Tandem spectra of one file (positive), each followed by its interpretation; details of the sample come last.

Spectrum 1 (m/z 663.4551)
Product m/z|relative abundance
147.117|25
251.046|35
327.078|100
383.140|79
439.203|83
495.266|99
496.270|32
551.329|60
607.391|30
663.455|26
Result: C42H63O4P, [M+H]+: Tris(2,4-di-tert-butylphenyl)phosphate or an isomer (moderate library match). CC(C)(C)c1ccc(OP(=O)(Oc2ccc(C(C)(C)C)cc2C(C)(C)C)Oc2ccc(C(C)(C)C)cc2C(C)(C)C)c(C(C)(C)C)c1. Belongs to Organic phosphoric acids and derivatives. Observed at 426 s.
Assigned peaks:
- 663.455 C42H64O4P+ (precursor)
- 607.391 C38H56O4P+ (C4H8 lost)
- 551.329 C34H48O4P+
- 495.266 C30H40O4P+
- 439.203 C26H32O4P+
- 383.140 C22H24O4P+

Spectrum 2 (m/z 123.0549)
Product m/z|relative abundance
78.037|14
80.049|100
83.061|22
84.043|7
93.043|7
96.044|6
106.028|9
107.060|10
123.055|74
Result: Composition C6H7N2O+; not identified further. Class: Pyridines and derivatives. Observed at 431 s.
Assigned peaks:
- 123.055 C6H7N2O+ (precursor)
- 106.028 C6H4NO+ (NH3 lost)
- 96.044 C5H6NO+ (HCN lost)
- 93.043 C5H5N2+ (CH2O lost)
- 84.043 C4H6NO+ (C2HN lost)
- 80.049 C5H6N+ (HNCO lost)

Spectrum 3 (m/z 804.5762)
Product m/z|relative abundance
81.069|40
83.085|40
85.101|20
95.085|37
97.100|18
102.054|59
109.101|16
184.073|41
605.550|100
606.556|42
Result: Ion C43H83NO10P+, likely [M+H]+ of C43H82NO10P; structure open. Class: Glycerophospholipids. Observed at 437 s.
Ranked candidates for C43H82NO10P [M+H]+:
- CCCCCCCCC=CCCCCCCCC(=O)OC(COC(=O)CCCCCCCCCCCCCCCCC)COP(=O)(O)OCCNCC(=O)O 30%
- PT(18:0/18:1(9Z)), CCCCCCCCC=CCCCCCCCC(=O)OC(COC(=O)CCCCCCCCCCCCCCCCC)COP(=O)(O)OC(C)C(N)C(=O)O 12%
- CCCCCCCCC=CCCCCCCCC(=O)OC(COC(=O)CCCCCCCCCCCCCCCCC)COP(=O)(O)OCC(NC)C(=O)O 4%
- other 54%
Assigned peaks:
- 605.550 C39H73O4+
- 109.101 C8H13+
- 102.054 C4H8NO2+
- 97.100 C7H13+
- 95.085 C7H11+
- 85.101 C6H13+
- 83.085 C6H11+
- 81.069 C6H9+

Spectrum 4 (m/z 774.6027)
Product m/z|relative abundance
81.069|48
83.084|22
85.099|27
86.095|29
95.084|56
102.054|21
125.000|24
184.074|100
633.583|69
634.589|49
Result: Composition C43H85NO8P+; not identified further. Class: Glycerophospholipids. Observed at 440 s.
Assigned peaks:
- 634.589 C37H81NO4P+
- 633.583 C41H77O4+
- 102.054 C4H8NO2+
- 95.084 C7H11+
- 86.095 C5H12N+
- 85.099 C6H13+
- 83.084 C6H11+
- 81.069 C6H9+

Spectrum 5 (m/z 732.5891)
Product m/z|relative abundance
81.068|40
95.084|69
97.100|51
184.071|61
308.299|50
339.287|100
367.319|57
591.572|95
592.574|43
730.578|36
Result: Composition C41H83NO7P+; not identified further. Class: Glycerophospholipids. Observed at 443 s.
Assigned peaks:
- 591.572 C39H75O3+
- 367.319 C23H43O3+
- 339.287 C21H39O3+
- 97.100 C7H13+
- 95.084 C7H11+
- 81.068 C6H9+

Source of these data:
Organisms in the study include: Mus musculus, Trypanosoma cruzi
Mass spectrometer: maXis
Study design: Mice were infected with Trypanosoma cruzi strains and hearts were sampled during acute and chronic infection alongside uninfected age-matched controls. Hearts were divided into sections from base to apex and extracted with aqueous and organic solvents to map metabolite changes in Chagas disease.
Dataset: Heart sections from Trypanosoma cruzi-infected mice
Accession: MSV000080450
